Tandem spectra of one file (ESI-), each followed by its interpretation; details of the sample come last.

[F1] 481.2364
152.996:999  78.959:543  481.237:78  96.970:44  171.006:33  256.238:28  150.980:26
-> Ion formula C25H38O7P-; adduct and structure open. Likely class: Glycerophospholipids. (p = 0.97). Elutes at 2.9 min. Energy setting: 40.
Peak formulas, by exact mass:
- m/z 78.959 O3P-
- m/z 96.970 H2O4P-
- m/z 152.996 C3H6O5P-
- m/z 481.237 C25H38O7P- (precursor)

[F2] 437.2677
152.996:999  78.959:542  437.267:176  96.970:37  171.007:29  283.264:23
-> LPA 18:0, C21H43O7P, [M-H]- (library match). Branching and the place of the chain on the backbone are not determined. (lysophosphatidic acid). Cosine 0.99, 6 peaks. Elutes at 2.9 min. Energy setting: 40.
Peak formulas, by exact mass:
- m/z 78.959 O3P-
- m/z 96.970 H2O4P-
- m/z 152.996 C3H6O5P-
- m/z 171.007 C3H8O6P-
- m/z 283.264 C18H35O2- loss of C3H7O5P
- m/z 437.267 C21H42O7P- (precursor)

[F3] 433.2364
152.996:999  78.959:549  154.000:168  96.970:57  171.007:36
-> Ion formula C21H38O7P-; adduct and structure open. Likely class: Glycerophospholipids. (p = 1.00). Elutes at 2.9 min. Energy setting: 40.
Peak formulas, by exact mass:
- m/z 78.959 O3P-
- m/z 96.970 H2O4P-
- m/z 152.996 C3H6O5P-

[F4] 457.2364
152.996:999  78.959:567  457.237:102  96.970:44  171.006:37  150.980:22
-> Ion formula C23H38O7P-; adduct and structure open. Likely class: Glycerophospholipids. (p = 0.98). Elutes at 2.9 min. Energy setting: 40.
Peak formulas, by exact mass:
- m/z 78.959 O3P-
- m/z 96.970 H2O4P-
- m/z 152.996 C3H6O5P-
- m/z 457.237 C23H38O7P- (precursor)

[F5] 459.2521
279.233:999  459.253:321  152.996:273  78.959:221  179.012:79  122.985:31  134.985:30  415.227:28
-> Ion formula probably C23H40O7P-. (p = 0.50). Elutes at 2.9 min. Energy setting: 40.
Peak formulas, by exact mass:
- m/z 78.959 O3P-
- m/z 152.996 C3H6O5P-
- m/z 179.012 C5H8O5P-
- m/z 279.233 C18H31O2- loss of C5H9O5P
- m/z 459.253 C23H40O7P- (precursor)

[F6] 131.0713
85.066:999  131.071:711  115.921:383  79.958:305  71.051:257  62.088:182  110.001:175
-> Ion formula C6H11O3-; adduct and structure open. (p = 0.97). Elutes at 2.9 min. Energy setting: 40.
Peak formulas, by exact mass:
- m/z 71.051 C4H7O- loss of C2H4O2
- m/z 85.066 C5H9O- loss of CH2O2
- m/z 131.071 C6H11O3- (precursor)

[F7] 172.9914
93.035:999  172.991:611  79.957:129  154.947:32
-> C6H6O4S, seen as [M-H]-; assigned to Phenylsulfate, O=S(=O)(O)Oc1ccccc1. (p = 0.91). Elutes at 2.9 min. Energy setting: 40.
Possible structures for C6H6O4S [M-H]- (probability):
- Phenylsulfate, O=S(=O)(O)Oc1ccccc1 0.91
- not listed 0.09
Peak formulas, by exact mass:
- m/z 93.035 C6H5O- (piece *Oc1ccccc1)
- m/z 172.991 C6H5O4S- (precursor)

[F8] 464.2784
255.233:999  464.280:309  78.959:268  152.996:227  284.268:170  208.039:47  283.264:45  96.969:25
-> Likely formula C22H44NO7P ([M-H]-, ion C22H43NO7P-). Likely class: Glycerophospholipids. (p = 0.76). Elutes at 2.9 min. Energy setting: 40.
Peak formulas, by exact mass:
- m/z 78.959 O3P-
- m/z 152.996 C3H6O5P-
- m/z 208.039 C6H11NO5P-
- m/z 255.233 C16H31O2-
- m/z 283.264 C18H35O2- loss of C4H8NO5P
- m/z 464.280 C22H43NO7P- (precursor)

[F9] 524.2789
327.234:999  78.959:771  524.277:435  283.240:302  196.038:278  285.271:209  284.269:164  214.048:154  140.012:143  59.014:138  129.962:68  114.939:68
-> Fragments are those of a lysophosphatidylethanolamine. Mass fits LPE 22:6, C27H44NO7P, as [M-H]-. Elutes at 2.9 min. Energy setting: 40.
Peak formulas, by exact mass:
- m/z 59.014 C2H3O2-
- m/z 78.959 O3P-
- m/z 140.012 C2H7NO4P-
- m/z 196.038 C5H11NO5P-
- m/z 214.048 C5H13NO6P-
- m/z 327.234 C22H31O2- loss of C5H12NO5P
- m/z 524.277 C27H43NO7P- (precursor)

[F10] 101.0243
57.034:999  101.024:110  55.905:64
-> Ion formula C4H5O3-; adduct and structure open. May be an in-source fragment. (p = 0.97). Elutes at 3.0 min. Energy setting: 40.
Peak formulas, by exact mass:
- m/z 57.034 C3H5O- loss of CO2
- m/z 101.024 C4H5O3- (precursor)

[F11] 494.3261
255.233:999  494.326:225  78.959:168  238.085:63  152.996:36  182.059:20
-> Ion formula C24H49NO7P-; adduct and structure open. Likely class: Glycerophospholipids. (p = 0.99). Elutes at 3.0 min. Energy setting: 40.
Peak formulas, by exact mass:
- m/z 78.959 O3P-
- m/z 238.085 C8H17NO5P-
- m/z 255.233 C16H31O2-
- m/z 494.326 C24H49NO7P- (precursor)

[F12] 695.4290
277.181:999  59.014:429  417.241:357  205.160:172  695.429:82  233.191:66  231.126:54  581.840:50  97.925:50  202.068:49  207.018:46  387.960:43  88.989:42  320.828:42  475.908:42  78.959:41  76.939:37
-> Level 2: Antioxidant 697 | C40H60N2O8 | [M-H]- | CC(C)(C)c1cc(CCC(=O)OCCNC(=O)C(=O)NCCOC(=O)CCc2cc(C(C)(C)C)c(O)c(C(C)(C)C)c2)cc(C(C)(C)C)c1O. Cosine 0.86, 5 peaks. Elutes at 3.0 min. Energy setting: 40.
Peak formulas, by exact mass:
- m/z 59.014 C2H3O2- acetate or sugar cross-ring ion
- m/z 205.160 C14H21O- (piece *c1cc(C(C)(C)C)c(O)c(C(C)(C)C)c1)
- m/z 233.191 C16H25O- (piece *CCc1cc(C(C)(C)C)c(O)c(C(C)(C)C)c1)
- m/z 277.181 C17H25O3- (piece *OC(=O)CCc1cc(C(C)(C)C)c(O)c(C(C)(C)C)c1)
- m/z 417.241 C23H33N2O5-
- m/z 695.429 C40H59N2O8- (precursor)

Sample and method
Mass spectrometer: Thermo Q Exactive HF-X Orbitrap
Study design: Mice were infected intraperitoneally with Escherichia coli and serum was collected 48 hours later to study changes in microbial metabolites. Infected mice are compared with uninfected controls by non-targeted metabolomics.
Method: negative ion data-dependent MS/MS
Run type: pooled QC
This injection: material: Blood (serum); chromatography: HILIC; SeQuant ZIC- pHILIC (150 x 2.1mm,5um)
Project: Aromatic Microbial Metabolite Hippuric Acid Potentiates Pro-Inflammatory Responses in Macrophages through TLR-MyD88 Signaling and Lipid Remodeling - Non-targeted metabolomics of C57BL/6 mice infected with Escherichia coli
